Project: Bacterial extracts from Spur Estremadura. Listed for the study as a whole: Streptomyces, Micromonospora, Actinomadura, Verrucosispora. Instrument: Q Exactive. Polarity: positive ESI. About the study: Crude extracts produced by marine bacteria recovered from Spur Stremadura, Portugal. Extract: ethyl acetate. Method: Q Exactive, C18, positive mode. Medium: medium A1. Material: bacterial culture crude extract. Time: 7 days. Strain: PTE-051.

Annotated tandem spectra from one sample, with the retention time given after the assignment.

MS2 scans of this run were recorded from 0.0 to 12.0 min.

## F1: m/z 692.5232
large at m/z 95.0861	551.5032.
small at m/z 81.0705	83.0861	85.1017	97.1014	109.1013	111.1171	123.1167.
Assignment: Lipid: PE 32:0 (C37H74NO8P, [M+H]+). Elutes at 536 s.
Peak assignments: 551.5032 C35H67O4+ (C2H8NO4P lost) | 123.1167 C9H15+ | 111.1171 C8H15+ | 109.1013 C8H13+ | 97.1014 C7H13+ | 95.0861 C7H11+ | 85.1017 C6H13+ | 83.0861 C6H11+ | 81.0705 C6H9+

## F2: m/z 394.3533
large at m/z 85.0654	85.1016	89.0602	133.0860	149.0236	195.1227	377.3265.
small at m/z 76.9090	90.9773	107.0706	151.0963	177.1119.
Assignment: C21H48NO5+; most likely C21H44O5 as [M+NH4]+. No structure assigned. Elutes at 425 s.
Peak assignments: 377.3265 C21H45O5+ (NH3 lost) | 195.1227 C8H19O5+ (C13H29N lost) | 151.0963 C6H15O4+ | 107.0706 C4H11O3+ | 85.1016 C6H13+ | 85.0654 C5H9O+
Chance of each structure for C21H44O5 [M+NH4]+: 2-[2-[2-(2-tridecoxyethoxy)ethoxy]ethoxy]ethanol, CCCCCCCCCCCCCOCCOCCOCCOCCO: 0.13 | 2-[2-[2-(2-tridecan-7-yloxyethoxy)ethoxy]ethoxy]ethanol, CCCCCCC(CCCCCC)OCCOCCOCCOCCO: 0.06 | CCCCCCCCCCCC(C)OCCOCCOCCOCCO (in silico): 0.04 | not listed: 0.77

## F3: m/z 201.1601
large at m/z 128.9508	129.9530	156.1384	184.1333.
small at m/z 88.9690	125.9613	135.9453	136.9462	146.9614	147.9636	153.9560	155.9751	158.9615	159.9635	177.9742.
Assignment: C10H21N2O2+; most likely C10H20N2O2 as [M+H]+. No structure assigned. Elutes at 190 s.
Peak assignments: 184.1333 C10H18NO2+ (NH3 lost) | 156.1384 C9H18NO+ (CH3NO lost)
Chance of each structure for C10H20N2O2 [M+H]+: 2-(2,2-dimethylpropanoylamino)-3-methylbutanamide, CC(C)C(NC(=O)C(C)(C)C)C(N)=O: 0.09 | 3-methyl-2-(pentanoylamino)butanamide, CCCCC(=O)NC(C(N)=O)C(C)C: 0.04 | not listed: 0.87

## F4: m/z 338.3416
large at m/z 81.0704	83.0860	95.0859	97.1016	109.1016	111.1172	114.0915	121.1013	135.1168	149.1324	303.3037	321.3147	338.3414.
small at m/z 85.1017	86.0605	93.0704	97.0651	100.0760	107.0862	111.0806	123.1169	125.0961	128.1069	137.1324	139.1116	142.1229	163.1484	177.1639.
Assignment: C22H44NO+; most likely C22H43NO as [M+H]+. No structure assigned. Elutes at 479 s.
Peak assignments: 338.3414 C22H44NO+ (precursor) | 321.3147 C22H41O+ (NH3 lost) | 303.3037 C22H39+ (H2O + NH3 lost) | 177.1639 C13H21+ (C9H23NO lost) | 163.1484 C12H19+ (C10H25NO lost) | 149.1324 C11H17+ (C11H27NO lost) | 142.1229 C8H16NO+ (C14H28 lost) | 139.1116 C9H15O+ (C13H29N lost) | 137.1324 C10H17+ | 135.1168 C10H15+ | 128.1069 C7H14NO+ | 125.0961 C8H13O+ | 123.1169 C9H15+ | 121.1013 C9H13+ | 114.0915 C6H12NO+ | 111.1172 C8H15+ | 111.0806 C7H11O+ | 109.1016 C8H13+ | 107.0862 C8H11+ | 100.0760 C5H10NO+ | 97.1016 C7H13+ | 97.0651 C6H9O+ | 95.0859 C7H11+ | 93.0704 C7H9+ | 86.0605 C4H8NO+ | 85.1017 C6H13+ | 83.0860 C6H11+ | 81.0704 C6H9+

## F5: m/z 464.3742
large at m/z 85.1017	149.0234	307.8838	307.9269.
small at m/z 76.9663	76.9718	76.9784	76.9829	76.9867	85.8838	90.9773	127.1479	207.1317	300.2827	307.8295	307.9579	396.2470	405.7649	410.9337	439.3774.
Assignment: Ion formula C28H50NO4+; adduct and structure open. Elutes at 91 s.
Peak assignments: 149.0234 C8H5O3+ | 127.1479 C9H19+ | 85.1017 C6H13+ | 76.9867 CHO4+
Chance of each structure for C28H46O4 [M+NH4]+: Didecyl phthalate, CCCCCCCCCCOC(=O)c1ccccc1C(=O)OCCCCCCCCCC: 0.23 | 2-(15-methyl-6-propylhexadecan-7-yl)oxycarbonylbenzoic acid, CCCCCC(CCC)C(CCCCCCCC(C)C)OC(=O)c1ccccc1C(=O)O: 0.04 | not listed: 0.73

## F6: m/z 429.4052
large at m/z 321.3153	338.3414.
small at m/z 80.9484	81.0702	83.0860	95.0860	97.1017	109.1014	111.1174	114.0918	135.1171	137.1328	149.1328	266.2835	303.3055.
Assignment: Ion formula C25H53N2O3+; adduct and structure open. Elutes at 448 s.
Peak assignments: 338.3414 C22H44NO+ (C3H9NO2 lost) | 321.3153 C22H41O+ (C3H12N2O2 lost) | 303.3055 C22H39+ (C3H14N2O3 lost) | 266.2835 C18H36N+ (C7H17NO3 lost) | 149.1328 C11H17+ | 137.1328 C10H17+ | 135.1171 C10H15+ | 114.0918 C6H12NO+ | 111.1174 C8H15+ | 109.1014 C8H13+ | 97.1017 C7H13+ | 95.0860 C7H11+ | 83.0860 C6H11+ | 81.0702 C6H9+

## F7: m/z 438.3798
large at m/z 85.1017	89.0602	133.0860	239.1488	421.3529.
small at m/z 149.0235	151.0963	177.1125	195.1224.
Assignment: C23H52NO6+; most likely C23H48O6 as [M+NH4]+. No structure assigned. Likely class: Organooxygen compounds. Elutes at 423 s.
Peak assignments: 421.3529 C23H49O6+ (NH3 lost) | 239.1488 C10H23O6+ (C13H29N lost) | 195.1224 C8H19O5+ | 151.0963 C6H15O4+ | 85.1017 C6H13+
Chance of each structure for C23H48O6 [M+NH4]+: 2-[2-[2-[2-(2-tridecoxyethoxy)ethoxy]ethoxy]ethoxy]ethanol, CCCCCCCCCCCCCOCCOCCOCCOCCOCCO: 0.30 | not listed: 0.70

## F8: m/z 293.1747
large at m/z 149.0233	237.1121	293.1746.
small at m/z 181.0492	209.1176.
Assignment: C17H25O4+; most likely C17H24O4 as [M+H]+. No structure assigned. Elutes at 403 s.
Peak assignments: 293.1746 C17H25O4+ (precursor) | 237.1121 C13H17O4+ (C4H8 lost) | 209.1176 C12H17O3+ (C5H8O lost) | 181.0492 C9H9O4+ (C8H16 lost) | 149.0233 C8H5O3+ (C9H20O lost)

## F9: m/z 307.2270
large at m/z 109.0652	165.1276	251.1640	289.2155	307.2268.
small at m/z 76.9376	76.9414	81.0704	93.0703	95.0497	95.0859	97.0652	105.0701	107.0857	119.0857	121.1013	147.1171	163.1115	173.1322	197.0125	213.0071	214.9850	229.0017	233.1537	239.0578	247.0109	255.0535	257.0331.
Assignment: Ion formula C19H31O3+; adduct and structure open. Elutes at 415 s.
Peak assignments: 307.2268 C19H31O3+ (precursor) | 289.2155 C19H29O2+ (H2O lost) | 251.1640 C15H23O3+ (C4H8 lost) | 233.1537 C15H21O2+ (C4H10O lost) | 173.1322 C13H17+ (C6H14O3 lost) | 165.1276 C11H17O+ (C8H14O2 lost) | 163.1115 C11H15O+ (C8H16O2 lost) | 147.1171 C11H15+ (C8H16O3 lost) | 121.1013 C9H13+ (C10H18O3 lost) | 119.0857 C9H11+ (C10H20O3 lost) | 109.0652 C7H9O+ (C12H22O2 lost) | 107.0857 C8H11+ | 105.0701 C8H9+ | 97.0652 C6H9O+ | 95.0859 C7H11+ | 95.0497 C6H7O+ | 93.0703 C7H9+ | 81.0704 C6H9+
